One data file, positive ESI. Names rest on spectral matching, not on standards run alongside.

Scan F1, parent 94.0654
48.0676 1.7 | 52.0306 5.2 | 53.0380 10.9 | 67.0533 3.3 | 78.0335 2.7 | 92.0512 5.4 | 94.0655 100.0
The ion is C6H8N+. RT 15.2 min.
Fragment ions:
  94.0655: precursor
  78.0335: C5H4N+ (CH4 lost)
  53.0380: C4H5+ (C2H3N lost)

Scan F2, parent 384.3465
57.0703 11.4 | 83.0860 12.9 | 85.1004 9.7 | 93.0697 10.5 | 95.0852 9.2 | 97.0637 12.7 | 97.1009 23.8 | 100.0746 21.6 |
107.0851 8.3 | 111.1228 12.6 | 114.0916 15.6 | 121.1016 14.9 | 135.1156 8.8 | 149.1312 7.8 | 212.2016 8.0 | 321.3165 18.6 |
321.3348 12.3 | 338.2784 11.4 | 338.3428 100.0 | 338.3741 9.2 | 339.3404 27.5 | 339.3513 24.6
The ion is C23H46NO3+. RT 11.6 min.
Fragment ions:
  338.3428: C22H44NO+ (CH2O2 lost)
  321.3165: C22H41O+ (CH5NO2 lost)
  212.2016: C13H26NO+
  121.1016: C9H13+
  114.0916: C6H12NO+
  107.0851: C8H11+
  97.1009: C7H13+
  95.0852: C7H11+
  93.0697: C7H9+
  85.1004: C6H13+
  83.0860: C6H11+
  57.0703: C4H9+

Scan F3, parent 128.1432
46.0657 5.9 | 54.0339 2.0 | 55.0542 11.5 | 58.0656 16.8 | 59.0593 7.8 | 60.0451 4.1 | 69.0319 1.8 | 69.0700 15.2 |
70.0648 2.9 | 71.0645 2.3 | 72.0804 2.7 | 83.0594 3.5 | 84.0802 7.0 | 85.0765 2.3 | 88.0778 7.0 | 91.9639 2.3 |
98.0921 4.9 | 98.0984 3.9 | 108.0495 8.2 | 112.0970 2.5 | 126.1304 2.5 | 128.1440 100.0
C8H18N+; most likely C8H17N as [M+H]+. No structure assigned. RT 13.1 min.
Fragment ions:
  128.1440: precursor
  84.0802: C5H10N+ (C3H8 lost)
  72.0804: C4H10N+ (C4H8 lost)
  70.0648: C4H8N+ (C4H10 lost)
  69.0700: C5H9+ (C3H9N lost)
  58.0656: C3H8N+ (C5H10 lost)
  55.0542: C4H7+ (C4H11N lost)
  46.0657: C2H8N+ (C6H10 lost)

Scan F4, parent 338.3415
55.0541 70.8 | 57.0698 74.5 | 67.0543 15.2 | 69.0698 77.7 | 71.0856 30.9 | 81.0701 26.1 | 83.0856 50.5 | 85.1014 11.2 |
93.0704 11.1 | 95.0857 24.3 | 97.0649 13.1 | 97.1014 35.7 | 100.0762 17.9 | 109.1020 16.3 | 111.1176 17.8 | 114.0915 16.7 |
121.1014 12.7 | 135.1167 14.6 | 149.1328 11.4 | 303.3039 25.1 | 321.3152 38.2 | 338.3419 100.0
The ion is C22H44NO+. RT 11.5 min.
Fragment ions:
  338.3419: precursor
  321.3152: C22H41O+ (NH3 lost)
  303.3039: C22H39+ (H2O + NH3 lost)
  149.1328: C11H17+
  135.1167: C10H15+
  121.1014: C9H13+
  114.0915: C6H12NO+
  111.1176: C8H15+
  109.1020: C8H13+
  100.0762: C5H10NO+
  97.1014: C7H13+
  97.0649: C6H9O+
  95.0857: C7H11+
  93.0704: C7H9+
  85.1014: C6H13+
  83.0856: C6H11+
  81.0701: C6H9+
  71.0856: C5H11+
  69.0698: C5H9+
  67.0543: C5H7+
  57.0698: C4H9+
  55.0541: C4H7+

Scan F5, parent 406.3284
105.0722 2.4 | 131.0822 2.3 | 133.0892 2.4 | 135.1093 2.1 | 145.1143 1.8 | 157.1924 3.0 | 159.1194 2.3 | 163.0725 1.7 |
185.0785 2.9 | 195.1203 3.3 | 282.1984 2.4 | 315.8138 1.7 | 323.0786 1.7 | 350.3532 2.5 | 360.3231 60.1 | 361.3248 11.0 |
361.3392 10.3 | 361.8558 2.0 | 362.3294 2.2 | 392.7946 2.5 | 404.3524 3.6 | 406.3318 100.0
C23H45NNaO3+; most likely C23H45NO3 as [M+Na]+. No structure assigned. This ion alone may not settle the call. RT 11.2 min.
Fragment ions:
  406.3318: precursor
  360.3231: C22H43NNaO+ (CH2O2 lost)

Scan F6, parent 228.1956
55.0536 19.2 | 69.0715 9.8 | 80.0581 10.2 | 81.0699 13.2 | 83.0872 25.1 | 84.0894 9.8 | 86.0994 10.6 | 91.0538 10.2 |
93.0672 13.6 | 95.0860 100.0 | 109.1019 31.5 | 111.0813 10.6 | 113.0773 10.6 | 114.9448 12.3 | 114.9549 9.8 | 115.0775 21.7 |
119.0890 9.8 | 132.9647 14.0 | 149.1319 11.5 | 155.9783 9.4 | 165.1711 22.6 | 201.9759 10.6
The ion is C13H26NO2+. RT 11.7 min.
Fragment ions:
  149.1319: C11H17+ (C2H9NO2 lost)
  111.0813: C7H11O+
  109.1019: C8H13+
  95.0860: C7H11+
  91.0538: C7H7+
  81.0699: C6H9+
  55.0536: C4H7+

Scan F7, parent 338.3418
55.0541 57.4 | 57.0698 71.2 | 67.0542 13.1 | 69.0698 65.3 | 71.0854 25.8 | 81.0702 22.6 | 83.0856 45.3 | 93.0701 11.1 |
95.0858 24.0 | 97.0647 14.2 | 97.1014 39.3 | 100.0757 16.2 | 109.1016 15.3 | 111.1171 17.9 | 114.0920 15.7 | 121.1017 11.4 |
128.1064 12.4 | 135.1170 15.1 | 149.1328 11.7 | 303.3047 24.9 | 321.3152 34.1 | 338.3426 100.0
FA 22:1 amide, C22H43NO, [M+H]+ (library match). RT 11.5 min.
Fragment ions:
  338.3426: precursor
  321.3152: C22H41O+ (NH3 lost)
  303.3047: C22H39+ (H2O + NH3 lost)
  149.1328: C11H17+
  135.1170: C10H15+
  128.1064: C7H14NO+
  121.1017: C9H13+
  114.0920: C6H12NO+
  111.1171: C8H15+
  109.1016: C8H13+
  100.0757: C5H10NO+
  97.1014: C7H13+
  97.0647: C6H9O+
  95.0858: C7H11+
  93.0701: C7H9+
  83.0856: C6H11+
  81.0702: C6H9+
  71.0854: C5H11+
  69.0698: C5H9+
  67.0542: C5H7+
  57.0698: C4H9+
  55.0541: C4H7+

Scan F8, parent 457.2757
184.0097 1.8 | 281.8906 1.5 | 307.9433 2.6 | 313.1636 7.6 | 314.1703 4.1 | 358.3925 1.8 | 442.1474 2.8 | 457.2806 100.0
Not annotated. RT 14.0 min.

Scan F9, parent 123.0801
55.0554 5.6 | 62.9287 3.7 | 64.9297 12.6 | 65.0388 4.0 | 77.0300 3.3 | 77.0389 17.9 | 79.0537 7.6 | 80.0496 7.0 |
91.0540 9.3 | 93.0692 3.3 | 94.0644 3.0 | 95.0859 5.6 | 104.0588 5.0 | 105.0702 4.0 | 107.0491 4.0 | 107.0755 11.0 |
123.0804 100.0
The ion is C8H11O+. RT 12.3 min.
Fragment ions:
  123.0804: precursor
  107.0491: C7H7O+ (CH4 lost)
  105.0702: C8H9+ (H2O lost)
  95.0859: C7H11+ (CO lost)
  93.0692: C7H9+ (CH2O lost)
  91.0540: C7H7+ (CH4O lost)
  79.0537: C6H7+ (C2H4O lost)
  77.0389: C6H5+ (C2H6O lost)
  65.0388: C5H5+ (C3H6O lost)

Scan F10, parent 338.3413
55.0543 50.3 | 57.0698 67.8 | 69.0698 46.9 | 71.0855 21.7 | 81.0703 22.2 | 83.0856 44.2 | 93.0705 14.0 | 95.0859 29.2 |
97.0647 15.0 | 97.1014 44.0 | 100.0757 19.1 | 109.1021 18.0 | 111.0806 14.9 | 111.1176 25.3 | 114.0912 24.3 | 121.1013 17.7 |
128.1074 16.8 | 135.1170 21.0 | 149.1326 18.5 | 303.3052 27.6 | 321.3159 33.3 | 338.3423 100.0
Lipid FA 22:1 amide (C22H43NO, [M+H]+), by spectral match. RT 11.4 min.
Fragment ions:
  338.3423: precursor
  321.3159: C22H41O+ (NH3 lost)
  303.3052: C22H39+ (H2O + NH3 lost)
  149.1326: C11H17+
  135.1170: C10H15+
  128.1074: C7H14NO+
  121.1013: C9H13+
  114.0912: C6H12NO+
  111.1176: C8H15+
  111.0806: C7H11O+
  109.1021: C8H13+
  100.0757: C5H10NO+
  97.1014: C7H13+
  97.0647: C6H9O+
  95.0859: C7H11+
  93.0705: C7H9+
  83.0856: C6H11+
  81.0703: C6H9+
  71.0855: C5H11+
  69.0698: C5H9+
  57.0698: C4H9+
  55.0543: C4H7+

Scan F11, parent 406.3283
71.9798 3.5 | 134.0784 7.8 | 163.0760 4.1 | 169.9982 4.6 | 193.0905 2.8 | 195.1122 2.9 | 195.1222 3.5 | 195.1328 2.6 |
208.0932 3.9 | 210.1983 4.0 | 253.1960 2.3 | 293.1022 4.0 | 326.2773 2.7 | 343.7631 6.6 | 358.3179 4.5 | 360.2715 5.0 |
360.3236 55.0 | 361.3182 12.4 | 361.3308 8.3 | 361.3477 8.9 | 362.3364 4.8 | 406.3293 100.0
The ion is C23H45NNaO3+. This ion alone may not settle the call. RT 11.4 min.
Fragment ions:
  406.3293: precursor
  360.3236: C22H43NNaO+ (CH2O2 lost)

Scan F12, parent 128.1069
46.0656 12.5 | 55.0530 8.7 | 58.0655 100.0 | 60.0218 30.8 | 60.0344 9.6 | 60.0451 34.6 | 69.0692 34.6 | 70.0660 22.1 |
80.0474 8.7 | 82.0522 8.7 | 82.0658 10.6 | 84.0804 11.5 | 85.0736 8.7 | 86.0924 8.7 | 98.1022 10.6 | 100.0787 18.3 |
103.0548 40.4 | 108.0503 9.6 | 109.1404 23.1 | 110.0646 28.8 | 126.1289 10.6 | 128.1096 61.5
The ion is C7H14NO+. RT 12.7 min.
Fragment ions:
  84.0804: C5H10N+ (C2H4O lost)
  82.0658: C5H8N+ (C2H6O lost)
  70.0660: C4H8N+ (C3H6O lost)
  69.0692: C5H9+ (C2H5NO lost)
  60.0451: C2H6NO+ (C5H8 lost)
  58.0655: C3H8N+ (C4H6O lost)
  46.0656: C2H8N+ (C5H6O lost)

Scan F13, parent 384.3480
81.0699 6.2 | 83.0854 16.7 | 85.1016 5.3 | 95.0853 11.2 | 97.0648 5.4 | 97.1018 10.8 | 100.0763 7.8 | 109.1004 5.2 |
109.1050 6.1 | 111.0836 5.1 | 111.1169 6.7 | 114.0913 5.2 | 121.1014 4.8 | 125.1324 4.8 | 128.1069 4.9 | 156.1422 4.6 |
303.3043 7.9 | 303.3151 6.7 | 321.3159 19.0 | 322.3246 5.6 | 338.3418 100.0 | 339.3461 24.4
C23H46NO3+; most likely C23H45NO3 as [M+H]+. No structure assigned. RT 11.2 min.
Fragment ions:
  338.3418: C22H44NO+ (CH2O2 lost)
  321.3159: C22H41O+ (CH5NO2 lost)
  303.3043: C22H39+ (CH7NO3 lost)
  128.1069: C7H14NO+
  125.1324: C9H17+
  121.1014: C9H13+
  114.0913: C6H12NO+
  111.1169: C8H15+
  109.1004: C8H13+
  100.0763: C5H10NO+
  97.1018: C7H13+
  97.0648: C6H9O+
  95.0853: C7H11+
  85.1016: C6H13+
  83.0854: C6H11+
  81.0699: C6H9+

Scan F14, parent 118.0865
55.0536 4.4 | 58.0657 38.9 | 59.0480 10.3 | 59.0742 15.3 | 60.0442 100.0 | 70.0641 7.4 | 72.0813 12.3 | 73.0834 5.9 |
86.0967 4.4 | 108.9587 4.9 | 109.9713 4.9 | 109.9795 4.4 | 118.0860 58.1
The ion is C5H12NO2+. RT 11.9 min.
Fragment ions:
  118.0860: precursor
  72.0813: C4H10N+ (CH2O2 lost)
  60.0442: C2H6NO+ (C3H6O lost)
  58.0657: C3H8N+ (C2H4O2 lost)
  55.0536: C4H7+ (CH5NO2 lost)

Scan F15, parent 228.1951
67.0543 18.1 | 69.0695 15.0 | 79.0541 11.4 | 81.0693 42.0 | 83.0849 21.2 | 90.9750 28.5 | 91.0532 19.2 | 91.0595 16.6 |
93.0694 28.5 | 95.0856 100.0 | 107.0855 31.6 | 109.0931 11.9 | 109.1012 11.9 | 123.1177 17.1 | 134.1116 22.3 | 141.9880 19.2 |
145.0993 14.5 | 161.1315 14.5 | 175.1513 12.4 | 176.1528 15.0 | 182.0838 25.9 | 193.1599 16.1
The ion is C13H26NO2+. RT 11.5 min.
Fragment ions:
  193.1599: C13H21O+ (H2O + NH3 lost)
  123.1177: C9H15+
  109.1012: C8H13+
  107.0855: C8H11+
  95.0856: C7H11+
  93.0694: C7H9+
  83.0849: C6H11+
  81.0693: C6H9+
  79.0541: C6H7+
  69.0695: C5H9+
  67.0543: C5H7+

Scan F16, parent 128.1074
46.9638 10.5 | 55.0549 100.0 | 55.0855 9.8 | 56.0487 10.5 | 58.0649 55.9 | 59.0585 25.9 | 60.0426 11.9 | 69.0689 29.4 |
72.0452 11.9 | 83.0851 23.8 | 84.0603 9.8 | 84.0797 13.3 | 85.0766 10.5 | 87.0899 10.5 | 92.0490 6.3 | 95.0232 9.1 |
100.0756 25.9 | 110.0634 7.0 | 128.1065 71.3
The ion is C7H14NO+. RT 12.9 min.
Fragment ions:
  128.1065: precursor
  100.0756: C5H10NO+ (C2H4 lost)
  83.0851: C6H11+ (CH3NO lost)
  72.0452: C3H6NO+ (C4H8 lost)
  58.0649: C3H8N+ (C4H6O lost)
  56.0487: C3H6N+ (C4H8O lost)
  55.0549: C4H7+ (C3H7NO lost)
Structure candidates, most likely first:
  N-Cyclohexylformamide, O=CNC1CCCCC1 as [M+H]+ 0.05
  2-Aminoheptanoic acid, CCCCCC(N)C(=O)O as [M+H-H2O]+ 0.05
  Cyclohexanecarboxamide, NC(=O)C1CCCCC1 as [M+H]+ 0.04
  something else 0.86

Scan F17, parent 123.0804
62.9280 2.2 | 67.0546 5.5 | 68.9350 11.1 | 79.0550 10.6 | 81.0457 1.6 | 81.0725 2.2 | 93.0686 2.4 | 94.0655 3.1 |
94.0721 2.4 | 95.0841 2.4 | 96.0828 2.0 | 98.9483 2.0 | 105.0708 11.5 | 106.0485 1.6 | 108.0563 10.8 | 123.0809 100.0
The ion is C8H11O+. RT 14.5 min.
Fragment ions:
  123.0809: precursor
  108.0563: C7H8O+•
  105.0708: C8H9+ (H2O lost)
  79.0550: C6H7+ (C2H4O lost)
  67.0546: C5H7+ (C3H4O lost)

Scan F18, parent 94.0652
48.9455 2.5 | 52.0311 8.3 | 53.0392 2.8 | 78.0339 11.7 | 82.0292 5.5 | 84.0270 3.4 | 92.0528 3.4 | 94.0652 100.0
The ion is C6H8N+. RT 15.2 min.
Fragment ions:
  94.0652: precursor
  78.0339: C5H4N+ (CH4 lost)
  53.0392: C4H5+ (C2H3N lost)
Structure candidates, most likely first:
  N-Methylpyridinium, C[n+]1ccccc1 as [M]+ 0.19
  2-Methylpyridine, Cc1ccccn1 as [M+H]+ 0.15
  4-Methylpyridine, Cc1ccncc1 as [M+H]+ 0.07
  something else 0.59

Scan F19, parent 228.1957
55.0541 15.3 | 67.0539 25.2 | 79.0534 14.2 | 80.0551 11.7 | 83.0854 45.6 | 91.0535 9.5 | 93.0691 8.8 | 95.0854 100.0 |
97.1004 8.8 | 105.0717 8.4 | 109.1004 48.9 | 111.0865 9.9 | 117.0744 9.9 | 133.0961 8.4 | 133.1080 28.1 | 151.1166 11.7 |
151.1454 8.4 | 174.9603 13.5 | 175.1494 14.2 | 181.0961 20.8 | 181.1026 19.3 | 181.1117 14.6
The ion is C13H26NO2+. RT 12.3 min.
Fragment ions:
  109.1004: C8H13+
  97.1004: C7H13+
  95.0854: C7H11+
  93.0691: C7H9+
  91.0535: C7H7+
  83.0854: C6H11+
  79.0534: C6H7+
  67.0539: C5H7+
  55.0541: C4H7+

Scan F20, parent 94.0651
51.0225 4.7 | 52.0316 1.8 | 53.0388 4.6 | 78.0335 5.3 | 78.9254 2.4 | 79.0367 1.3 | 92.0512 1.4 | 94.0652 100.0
The ion is C6H8N+. Class: Pyridines and derivatives. RT 13.6 min.
Fragment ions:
  94.0652: precursor
  78.0335: C5H4N+ (CH4 lost)
  53.0388: C4H5+ (C2H3N lost)
  51.0225: C4H3+ (C2H5N lost)

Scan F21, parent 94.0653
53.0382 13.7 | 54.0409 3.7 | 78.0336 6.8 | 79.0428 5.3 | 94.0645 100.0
The ion is C6H8N+. RT 15.4 min.
Fragment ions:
  94.0645: precursor
  78.0336: C5H4N+ (CH4 lost)
  53.0382: C4H5+ (C2H3N lost)

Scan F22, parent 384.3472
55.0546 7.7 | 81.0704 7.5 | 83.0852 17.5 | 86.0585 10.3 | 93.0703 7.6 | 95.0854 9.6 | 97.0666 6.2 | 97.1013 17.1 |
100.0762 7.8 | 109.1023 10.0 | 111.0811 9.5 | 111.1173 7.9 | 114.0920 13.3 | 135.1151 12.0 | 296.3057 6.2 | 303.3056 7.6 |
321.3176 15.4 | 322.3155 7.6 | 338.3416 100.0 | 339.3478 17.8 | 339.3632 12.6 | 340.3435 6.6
C23H46NO3+; most likely C23H45NO3 as [M+H]+. No structure assigned. RT 11.4 min.
Fragment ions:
  338.3416: C22H44NO+ (CH2O2 lost)
  303.3056: C22H39+ (CH7NO3 lost)
  114.0920: C6H12NO+
  111.1173: C8H15+
  111.0811: C7H11O+
  109.1023: C8H13+
  100.0762: C5H10NO+
  97.1013: C7H13+
  95.0854: C7H11+
  93.0703: C7H9+
  83.0852: C6H11+
  81.0704: C6H9+
  55.0546: C4H7+

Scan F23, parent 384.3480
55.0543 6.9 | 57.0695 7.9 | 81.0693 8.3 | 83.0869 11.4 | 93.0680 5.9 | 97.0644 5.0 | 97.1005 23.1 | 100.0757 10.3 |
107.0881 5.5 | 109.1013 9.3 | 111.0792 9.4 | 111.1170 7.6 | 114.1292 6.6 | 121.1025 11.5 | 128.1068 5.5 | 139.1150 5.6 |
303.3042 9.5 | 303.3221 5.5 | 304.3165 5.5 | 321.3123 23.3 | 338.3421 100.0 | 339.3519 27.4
C23H46NO3+; most likely C23H45NO3 as [M+H]+. No structure assigned. RT 11.4 min.
Fragment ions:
  338.3421: C22H44NO+ (CH2O2 lost)
  303.3042: C22H39+ (CH7NO3 lost)
  128.1068: C7H14NO+
  111.1170: C8H15+
  109.1013: C8H13+
  100.0757: C5H10NO+
  97.1005: C7H13+
  97.0644: C6H9O+
  81.0693: C6H9+
  57.0695: C4H9+
  55.0543: C4H7+

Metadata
Sample origin: Dictyotales
Acquired on: UHPLC-ESI-MS qTof
Preparation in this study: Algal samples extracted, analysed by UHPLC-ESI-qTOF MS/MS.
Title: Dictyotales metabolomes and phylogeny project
